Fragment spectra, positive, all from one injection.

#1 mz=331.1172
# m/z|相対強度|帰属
313.1064|11|C18H17O5+ (loss of H2O)
295.0959|9|C18H15O4+ (loss of 2 H2O)
165.0547|10|C9H9O3+
161.0598|7|C10H9O2+
150.0631|11|
149.0598|100|C9H9O2+
123.0441|17|C7H7O2+
ID: Ion C18H19O6+, likely [M+H]+ of C18H18O6; structure open. Class: Furanoid lignans. (p = 0.99). tR 2.6 min.
Candidates for C18H18O6 [M+H]+, with the chance of each: 3,4-bis[(3,4-dihydroxyphenyl)methyl]oxolan-2-one, O=C1OCC(Cc2ccc(O)c(O)c2)C1Cc1ccc(O)c(O)c1 13%; O=C1OCC(Cc2cc(O)cc(O)c2)C1Cc1cc(O)cc(O)c1 (in silico) 6%; not listed 81%

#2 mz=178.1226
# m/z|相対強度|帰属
178.1227|100|C11H16NO+ precursor
168.0365|2|
161.0961|2|C11H13O+ (loss of NH3)
145.0285|2|
133.1012|3|
120.0525|5|
119.0492|46|C8H7O+ (loss of C3H9N)
103.0391|2|
91.0543|12|C7H7+ (loss of C4H9NO)
59.0734|2|
58.0656|21|C3H8N+
ID: Composition C11H16NO+; not identified further. (p = 1.00). tR 2.7 min.
Candidates for C11H16NO [M]+, with the chance of each: (3-formylphenyl)methyl-trimethylazanium, C[N+](C)(C)Cc1cccc(C=O)c1 34%; (2-formylphenyl)methyl-trimethylazanium, C[N+](C)(C)Cc1ccccc1C=O 27%; trimethyl(phenacyl)azanium, C[N+](C)(C)CC(=O)c1ccccc1 16%; (4-formylphenyl)methyl-trimethylazanium, C[N+](C)(C)Cc1ccc(C=O)cc1 4%; not listed 19%

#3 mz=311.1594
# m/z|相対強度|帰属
311.1594|100|C15H23N2O5+ precursor
269.1499|4|C13H21N2O4+ (loss of C2H2O)
213.1227|1|C10H17N2O3+ (loss of C5H6O2)
195.0767|1|
192.1021|2|C11H14NO2+
172.0974|1|C8H14NO3+
166.0864|4|C9H12NO2+
156.0770|1|
154.0858|2|C8H12NO2+
140.0706|21|C7H10NO2+
136.0755|1|C8H10NO+
134.0963|4|C9H12N+
132.0657|1|C5H10NO3+
130.0862|16|C6H12NO2+
128.1068|2|C7H14NO+
126.0915|6|C7H12NO+
123.0440|1|C7H7O2+
120.0807|6|C8H10N+
116.0703|6|C5H10NO2+
110.0967|1|C7H12N+
110.0713|1|
110.0603|1|
86.0965|8|C5H12N+
85.0647|1|C5H9O+
84.0809|31|C5H10N+
72.0810|3|C4H10N+
70.0655|11|C4H8N+
60.0449|4|C2H6NO+
ID: Ion C15H23N2O5+, likely [M+H]+ of C15H22N2O5; structure open. (p = 0.70). tR 1.2 min.

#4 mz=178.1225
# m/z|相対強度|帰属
178.1225|100|C11H16NO+ precursor
146.9613|3|
135.9453|2|
128.9506|4|
123.0916|4|
120.0524|5|
119.0491|48|C8H7O+ (loss of C3H9N)
91.0542|11|C7H7+ (loss of C4H9NO)
59.0734|2|
58.0656|21|C3H8N+
55.9349|2|
ID: Composition C11H16NO+; not identified further. (p = 1.00). tR 0.9 min.
Candidates for C11H16NO [M]+, with the chance of each: (3-formylphenyl)methyl-trimethylazanium, C[N+](C)(C)Cc1cccc(C=O)c1 18%; (2-formylphenyl)methyl-trimethylazanium, C[N+](C)(C)Cc1ccccc1C=O 18%; trimethyl(phenacyl)azanium, C[N+](C)(C)CC(=O)c1ccccc1 16%; (4-formylphenyl)methyl-trimethylazanium, C[N+](C)(C)Cc1ccc(C=O)cc1 4%; not listed 44%

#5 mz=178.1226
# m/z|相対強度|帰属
178.1225|100|C11H16NO+ precursor
146.9613|2|
128.9507|4|
120.0524|4|
119.0491|47|C8H7O+ (loss of C3H9N)
91.0542|12|C7H7+ (loss of C4H9NO)
77.0222|2|
59.0733|2|
58.0656|17|C3H8N+
ID: Composition C11H16NO+; not identified further. Class: Benzene and substituted derivatives. (p = 1.00). tR 1.2 min.
Candidates for C11H16NO [M]+, with the chance of each: (3-formylphenyl)methyl-trimethylazanium, C[N+](C)(C)Cc1cccc(C=O)c1 34%; (2-formylphenyl)methyl-trimethylazanium, C[N+](C)(C)Cc1ccccc1C=O 27%; trimethyl(phenacyl)azanium, C[N+](C)(C)CC(=O)c1ccccc1 16%; (4-formylphenyl)methyl-trimethylazanium, C[N+](C)(C)Cc1ccc(C=O)cc1 4%; not listed 19%

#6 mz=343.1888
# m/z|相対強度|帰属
343.1880|100|C17H23N6O2+ precursor
326.1613|19|C17H20N5O2+ (loss of NH3)
285.1415|13|
284.1384|52|C16H18N3O2+ (loss of CH5N3)
283.1548|3|C16H19N4O+ (loss of CH4N2O)
213.1227|3|
198.1597|3|
197.1031|6|C8H13N4O2+
182.1038|3|C7H12N5O+
170.0600|6|C11H8NO+
155.0814|28|C7H11N2O2+
153.0656|16|C7H9N2O2+
149.0598|8|C9H9O2+
132.0802|6|C9H10N+
130.0651|30|C9H8N+
129.1020|3|C6H13N2O+
127.0865|6|C6H11N2O+
125.0711|2|C6H9N2O+
123.0440|13|C7H7O2+
121.0647|7|C8H9O+
116.0703|14|C5H10NO2+
115.0866|6|C5H11N2O+
110.0714|6|C5H8N3+
86.0964|11|C5H12N+
84.0808|18|C5H10N+
84.0443|3|C4H6NO+
72.0811|8|C4H10N+
70.0655|21|C4H8N+
ID: Ion C17H23N6O2+, likely [M+H]+ of C17H22N6O2; structure open. (p = 0.91). tR 1.1 min.
Candidates for C17H22N6O2 [M+H]+, with the chance of each: NC(N)=NCCCC1NC(=O)C(Cc2c[nH]c3ccccc23)NC1=O 50%; not listed 50%

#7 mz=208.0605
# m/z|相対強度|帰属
208.0604|17|C10H10NO4+ precursor
163.0584|11|
162.0549|100|C9H8NO2+ (loss of CH2O2)
ID: Ion C10H10NO4+, likely [M+H]+ of C10H9NO4; structure open. (p = 0.94). tR 1.6 min.

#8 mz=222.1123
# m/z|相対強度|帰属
222.1125|100|C12H16NO3+ precursor
205.1333|3|
204.0775|2|
199.9960|4|
179.1258|5|
179.0815|3|
178.1226|50|C11H16NO+ (loss of CO2)
177.0540|3|C10H9O3+ (loss of C2H7N)
176.9799|3|
163.0753|5|C10H11O2+ (loss of C2H5NO)
163.0391|24|C9H7O3+ (loss of C3H9N)
162.1274|2|
159.0440|6|C10H7O2+ (loss of C2H9NO)
149.0598|2|C9H9O2+ (loss of C3H7NO)
145.0282|3|C9H5O2+ (loss of C3H11NO)
135.0437|18|C8H7O2+ (loss of C4H9NO)
133.0647|3|C9H9O+ (loss of C3H7NO2)
120.0525|3|
119.0491|54|C8H7O+
107.0491|3|C7H7O+
91.0542|15|C7H7+
90.9766|14|
84.0808|11|C5H10N+
72.0810|5|C4H10N+
70.0654|6|C4H8N+
69.0702|2|
59.0733|3|
58.0656|51|C3H8N+
ID: Composition C12H16NO3+; not identified further. (p = 1.00). tR 1.3 min.
Candidates for C12H16NO3 [M]+, with the chance of each: C[N+](C)(C)CC(=O)c1ccc(C(=O)O)cc1 (in silico) 9%; C[N+](C)(C)C(C(=O)O)C(=O)c1ccccc1 (in silico) 7%; not listed 84%

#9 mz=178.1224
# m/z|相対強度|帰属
178.1226|100|C11H16NO+ precursor
161.0598|3|
151.0755|4|
146.9618|1|
134.0964|1|
128.9509|2|
123.0440|6|
120.0524|5|
119.0855|2|
119.0492|46|C8H7O+ (loss of C3H9N)
91.0543|12|C7H7+ (loss of C4H9NO)
59.0735|2|
58.0656|18|C3H8N+
ID: Composition C11H16NO+; not identified further. (p = 1.00). tR 1.9 min.
Candidates for C11H16NO [M]+, with the chance of each: (3-formylphenyl)methyl-trimethylazanium, C[N+](C)(C)Cc1cccc(C=O)c1 34%; (2-formylphenyl)methyl-trimethylazanium, C[N+](C)(C)Cc1ccccc1C=O 27%; trimethyl(phenacyl)azanium, C[N+](C)(C)CC(=O)c1ccccc1 16%; (4-formylphenyl)methyl-trimethylazanium, C[N+](C)(C)Cc1ccc(C=O)cc1 4%; not listed 19%

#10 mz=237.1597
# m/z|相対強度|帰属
237.1596|97|C13H21N2O2+ precursor
221.1373|18|
220.1322|100|C13H18NO2+ (loss of NH3)
220.0982|5|
213.9222|24|
192.0784|10|
192.0625|30|
183.9119|7|
179.1178|9|C10H15N2O+ (loss of C3H6O)
152.0707|7|C8H10NO2+ (loss of C5H11N)
150.0638|6|
149.0597|45|C9H9O2+ (loss of C4H12N2)
148.0755|4|
135.0915|11|C8H11N2+
129.1019|7|C6H13N2O+
123.0917|19|C7H11N2+
121.0650|15|C8H9O+
120.0800|5|C8H10N+
116.0703|12|C5H10NO2+
101.1071|4|
98.0597|8|C5H8NO+
87.0440|7|C4H7O2+
86.0964|15|C5H12N+
84.0809|23|C5H10N+
72.0810|62|C4H10N+
70.0655|12|C4H8N+
58.0655|7|C3H8N+
55.9348|4|
ID: Ion C13H21N2O2+, likely [M+H]+ of C13H20N2O2; structure open. (p = 0.93). tR 1.0 min.
Candidates for C13H20N2O2 [M+H]+, with the chance of each: N-(4-aminobutyl)-3-(4-hydroxyphenyl)propanimidic acid, NCCCCNC(=O)CCc1ccc(O)cc1 25%; NCCCCNC(=O)CCc1cccc(O)c1 (in silico) 10%; N-(4-aminobutyl)-3-(2-hydroxyphenyl)propanamide, NCCCCNC(=O)CCc1ccccc1O 8%; not listed 57%

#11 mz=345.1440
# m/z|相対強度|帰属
345.1428|100|C18H21N2O5+ precursor
327.1335|5|C18H19N2O4+ (loss of H2O)
327.0923|5|
300.1229|5|C17H18NO4+ (loss of CH3NO)
229.1557|6|
206.0812|5|C11H12NO3+
205.0676|7|
204.0643|43|C11H10NO3+
199.1080|6|C9H15N2O3+
187.1445|8|
185.0921|14|C8H13N2O3+
160.0604|20|C6H10NO4+
142.0502|11|C6H8NO3+
140.0707|14|C7H10NO2+
133.1009|5|
130.0860|7|C6H12NO2+
123.0440|19|C7H7O2+
120.0808|9|C8H10N+
116.0706|26|C5H10NO2+
114.0661|5|
114.0549|15|C5H8NO2+
112.0757|5|C6H10NO+
110.0713|6|
86.0966|31|C5H12N+
84.0810|30|C5H10N+
84.0445|7|C4H6NO+
72.0810|14|C4H10N+
70.0654|44|C4H8N+
ID: Formula C18H20N2O5 ([M+H]+), rings plus double bonds: 10. No structure assigned. tR 2.1 min.

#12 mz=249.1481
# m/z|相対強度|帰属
249.1479|29|C15H21O3+ precursor
232.1413|19|
231.1380|100|C15H19O2+ (loss of H2O)
221.1537|15|C14H21O2+ (loss of CO)
205.1587|10|C14H21O+ (loss of CO2)
204.1463|8|
203.1431|52|C14H19O+ (loss of CH2O2)
190.1307|13|
189.1273|84|C13H17O+ (loss of C2H4O2)
187.1482|12|C14H19+ (loss of CH2O3)
185.1324|20|C14H17+ (loss of CH2O2 + H2O)
175.1481|9|C13H19+ (loss of C2H2O3)
165.0910|7|C10H13O2+ (loss of C5H8O)
163.1118|46|C11H15O+ (loss of C4H6O2)
161.1325|20|C12H17+ (loss of C3H4O3)
159.1169|12|C12H15+ (loss of C3H6O3)
149.0961|7|C10H13O+
145.1012|39|C11H13+
133.0648|7|C9H9O+
131.0856|17|C10H11+
121.1010|7|
119.0855|25|C9H11+
113.0961|10|C7H13O+
107.0855|25|C8H11+
105.0699|27|C8H9+
99.0804|7|C6H11O+
95.0855|13|C7H11+
81.0701|11|C6H9+
ID: Composition C15H21O3+; not identified further. (p = 1.00). tR 2.5 min.

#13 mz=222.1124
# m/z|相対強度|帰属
222.1123|100|C12H16NO3+ precursor
204.0630|4|
199.9965|5|
182.0413|6|
179.1256|7|
178.1225|50|C11H16NO+ (loss of CO2)
176.0701|8|C10H10NO2+ (loss of C2H6O)
163.0392|19|C9H7O3+ (loss of C3H9N)
149.0600|2|C9H9O2+ (loss of C3H7NO)
148.0755|3|C9H10NO+ (loss of C3H6O2)
135.0443|13|C8H7O2+ (loss of C4H9NO)
134.0596|9|C8H8NO+ (loss of C4H8O2)
123.0438|3|C7H7O2+ (loss of C5H9NO)
121.1014|3|
120.0806|3|C8H10N+
120.0521|3|
119.0491|51|C8H7O+
107.0493|3|C7H7O+
99.0439|7|C5H7O2+
91.0542|16|C7H7+
90.9767|17|
86.0964|6|C5H12N+
84.0809|14|C5H10N+
84.0444|3|C4H6NO+
72.0809|2|C4H10N+
70.0654|6|C4H8N+
59.0734|3|
58.0656|47|C3H8N+
ID: Composition C12H16NO3+; not identified further. (p = 1.00). tR 1.1 min.
Candidates for C12H16NO3 [M]+, with the chance of each: C[N+](C)(C)CC(=O)c1ccc(C(=O)O)cc1 (in silico) 9%; C[N+](C)(C)C(C(=O)O)C(=O)c1ccccc1 (in silico) 7%; not listed 84%

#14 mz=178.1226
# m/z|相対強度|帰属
178.1225|100|C11H16NO+ precursor
146.9613|2|
134.0601|2|
128.9507|3|
120.0523|4|
119.0491|46|C8H7O+ (loss of C3H9N)
109.0760|2|
91.0542|11|C7H7+ (loss of C4H9NO)
59.0734|2|
58.0656|21|C3H8N+
ID: Composition C11H16NO+; not identified further. Class: Benzene and substituted derivatives. (p = 1.00). tR 1.4 min.
Candidates for C11H16NO [M]+, with the chance of each: (3-formylphenyl)methyl-trimethylazanium, C[N+](C)(C)Cc1cccc(C=O)c1 34%; (2-formylphenyl)methyl-trimethylazanium, C[N+](C)(C)Cc1ccccc1C=O 27%; trimethyl(phenacyl)azanium, C[N+](C)(C)CC(=O)c1ccccc1 16%; (4-formylphenyl)methyl-trimethylazanium, C[N+](C)(C)Cc1ccc(C=O)cc1 4%; not listed 19%

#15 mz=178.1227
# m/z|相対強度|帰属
178.1227|100|C11H16NO+ precursor
161.0962|2|C11H13O+ (loss of NH3)
137.0960|2|C9H13O+ (loss of C2H3N)
133.1012|5|
120.0524|4|
119.0855|17|C9H11+ (loss of C2H5NO)
119.0492|46|C8H7O+ (loss of C3H9N)
91.0543|14|C7H7+ (loss of C4H9NO)
59.0734|2|
58.0656|21|C3H8N+
ID: Composition C11H16NO+; not identified further. (p = 1.00). tR 2.4 min.
Candidates for C11H16NO [M]+, with the chance of each: (3-formylphenyl)methyl-trimethylazanium, C[N+](C)(C)Cc1cccc(C=O)c1 8%; (2-formylphenyl)methyl-trimethylazanium, C[N+](C)(C)Cc1ccccc1C=O 5%; not listed 87%

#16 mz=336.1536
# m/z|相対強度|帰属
336.1514|38|C16H22N3O5+ precursor
319.1284|10|C16H19N2O5+ (loss of NH3)
317.1141|10|
273.1228|9|C15H17N2O3+ (loss of CH5NO2)
273.0953|8|
193.0970|23|C10H13N2O2+
189.1012|8|C11H13N2O+
188.0708|31|C11H10NO2+
159.1123|12|C7H15N2O2+
156.0773|8|C6H10N3O2+
153.0909|8|C9H13O2+
146.0600|32|C9H8NO+
136.0754|42|C8H10NO+
132.0651|26|C5H10NO3+
130.0863|33|C6H12NO2+
129.1021|10|C6H13N2O+
127.0864|28|C6H11N2O+
121.0645|25|C8H9O+
120.0809|15|C8H10N+
116.0705|100|C5H10NO2+
110.0712|11|C5H8N3+
86.0965|43|C5H12N+
84.0809|75|C5H10N+
84.0444|13|C4H6NO+
81.0336|9|C5H5O+
72.0810|32|C4H10N+
70.0654|55|C4H8N+
60.0559|42|
ID: Ion C16H22N3O5+, likely [M+H]+ of C16H21N3O5; structure open. Class: Carboxylic acids and derivatives. (p = 0.94). tR 1.1 min.
Candidates for C16H21N3O5 [M+H]+, with the chance of each: Gly-Tyr-Pro, NCC(=O)NC(Cc1ccc(O)cc1)C(=O)N1CCCC1C(=O)O 48%; not listed 52%

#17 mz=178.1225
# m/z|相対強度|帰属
178.1227|100|C11H16NO+ precursor
146.9613|2|
128.9506|2|
120.0524|4|
119.0492|45|C8H7O+ (loss of C3H9N)
91.0542|11|C7H7+ (loss of C4H9NO)
59.0734|2|
58.0656|18|C3H8N+
ID: Composition C11H16NO+; not identified further. Class: Benzene and substituted derivatives. (p = 1.00). tR 1.8 min.
Candidates for C11H16NO [M]+, with the chance of each: (3-formylphenyl)methyl-trimethylazanium, C[N+](C)(C)Cc1cccc(C=O)c1 34%; (2-formylphenyl)methyl-trimethylazanium, C[N+](C)(C)Cc1ccccc1C=O 27%; trimethyl(phenacyl)azanium, C[N+](C)(C)CC(=O)c1ccccc1 16%; (4-formylphenyl)methyl-trimethylazanium, C[N+](C)(C)Cc1ccc(C=O)cc1 4%; not listed 19%

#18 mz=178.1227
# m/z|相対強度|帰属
178.1226|100|C11H16NO+ precursor
146.9613|2|
128.9505|3|
120.0526|4|
119.0492|45|C8H7O+ (loss of C3H9N)
91.0543|11|C7H7+ (loss of C4H9NO)
59.0734|2|
58.0656|19|C3H8N+
ID: Composition C11H16NO+; not identified further. Class: Benzene and substituted derivatives. (p = 1.00). tR 1.6 min.
Candidates for C11H16NO [M]+, with the chance of each: (3-formylphenyl)methyl-trimethylazanium, C[N+](C)(C)Cc1cccc(C=O)c1 34%; (2-formylphenyl)methyl-trimethylazanium, C[N+](C)(C)Cc1ccccc1C=O 27%; trimethyl(phenacyl)azanium, C[N+](C)(C)CC(=O)c1ccccc1 16%; (4-formylphenyl)methyl-trimethylazanium, C[N+](C)(C)Cc1ccc(C=O)cc1 4%; not listed 19%

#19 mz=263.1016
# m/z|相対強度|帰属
263.1032|69|C13H15N2O4+ precursor
246.0956|12|
246.0756|74|C13H12NO4+ (loss of NH3)
245.0923|94|C13H13N2O3+ (loss of H2O)
228.0650|20|C13H10NO3+ (loss of H2O + NH3)
205.0490|13|C11H9O4+ (loss of C2H6N2)
203.0826|32|C11H11N2O2+ (loss of C2H4O2)
202.0856|100|C12H12NO2+ (loss of CH3NO2)
200.0706|13|C12H10NO2+ (loss of CH5NO2)
188.0703|12|C11H10NO2+ (loss of C2H5NO2)
182.0600|23|C12H8NO+ (loss of CH7NO3)
175.0865|23|C10H11N2O+ (loss of C3H4O3)
160.0761|26|C10H10NO+
159.0918|37|C10H11N2+
156.0805|28|C11H10N+
146.0600|11|C9H8NO+
144.0806|43|C10H10N+
134.0601|11|C8H8NO+
132.0807|27|C9H10N+
131.0857|11|C10H11+
130.0650|28|C9H8N+
120.0806|13|C8H10N+
114.0661|11|
86.0965|32|
84.0810|68|C5H10N+
81.0337|12|C5H5O+
72.0810|29|C4H10N+
70.0654|33|C4H8N+
ID: Ion C13H15N2O4+, likely [M+H]+ of C13H14N2O4; structure open. (p = 0.90). tR 1.3 min.

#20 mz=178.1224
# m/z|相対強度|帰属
178.1226|100|C11H16NO+ precursor
133.1011|4|
121.0284|2|
120.0525|5|
119.0853|2|
119.0492|48|C8H7O+ (loss of C3H9N)
91.0542|12|C7H7+ (loss of C4H9NO)
59.0735|2|
58.0656|22|C3H8N+
ID: Composition C11H16NO+; not identified further. Class: Benzene and substituted derivatives. (p = 1.00). tR 2.6 min.
Candidates for C11H16NO [M]+, with the chance of each: (3-formylphenyl)methyl-trimethylazanium, C[N+](C)(C)Cc1cccc(C=O)c1 34%; (2-formylphenyl)methyl-trimethylazanium, C[N+](C)(C)Cc1ccccc1C=O 27%; trimethyl(phenacyl)azanium, C[N+](C)(C)CC(=O)c1ccccc1 16%; (4-formylphenyl)methyl-trimethylazanium, C[N+](C)(C)Cc1ccc(C=O)cc1 4%; not listed 19%

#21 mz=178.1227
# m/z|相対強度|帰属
178.1227|100|C11H16NO+ precursor
133.1011|2|
128.9509|2|
120.0526|4|
119.0492|45|C8H7O+ (loss of C3H9N)
91.0543|11|C7H7+ (loss of C4H9NO)
59.0734|2|
58.0656|18|C3H8N+
ID: Composition C11H16NO+; not identified further. Class: Benzene and substituted derivatives. (p = 1.00). tR 2.1 min.
Candidates for C11H16NO [M]+, with the chance of each: (3-formylphenyl)methyl-trimethylazanium, C[N+](C)(C)Cc1cccc(C=O)c1 34%; (2-formylphenyl)methyl-trimethylazanium, C[N+](C)(C)Cc1ccccc1C=O 27%; trimethyl(phenacyl)azanium, C[N+](C)(C)CC(=O)c1ccccc1 16%; (4-formylphenyl)methyl-trimethylazanium, C[N+](C)(C)Cc1ccc(C=O)cc1 4%; not listed 19%

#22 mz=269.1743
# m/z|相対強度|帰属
269.1743|100|C15H25O4+ precursor
251.1639|39|C15H23O3+ (loss of H2O)
234.1569|11|
233.1536|57|C15H21O2+ (loss of 2 H2O)
215.1432|25|C15H19O+ (loss of 3 H2O)
205.1587|18|C14H21O+ (loss of CH2O2 + H2O)
193.1222|27|C12H17O2+ (loss of C3H8O2)
191.1430|32|C13H19O+ (loss of C2H6O3)
187.1481|19|C14H19+ (loss of CH6O4)
179.1066|31|C11H15O2+ (loss of C4H10O2)
175.1118|19|C12H15O+ (loss of C3H10O3)
173.1325|26|C13H17+ (loss of C2H8O4)
163.1482|13|C12H19+
151.1118|26|C10H15O+
149.1324|12|C11H17+
147.1168|17|C11H15+
145.1011|10|C11H13+
135.0804|33|C9H11O+
133.1012|26|
123.0804|10|C8H11O+
121.1012|11|
119.0855|14|C9H11+
109.1012|19|C8H13+
107.0855|25|C8H11+
105.0698|14|C8H9+
95.0855|25|C7H11+
93.0699|22|C7H9+
81.0700|24|C6H9+
ID: Composition C15H25O4+; not identified further. (p = 1.00). tR 2.0 min.

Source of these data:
Sample origin: Mus musculus
Instrument: Q Exactive
Preparation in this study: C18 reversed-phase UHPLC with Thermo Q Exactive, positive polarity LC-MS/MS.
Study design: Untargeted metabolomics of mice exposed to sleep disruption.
Treatment: sleep disruption (group not specified)
Strain: C57BL/6N
Method: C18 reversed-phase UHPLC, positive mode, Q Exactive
Title: ONR MouseStudy
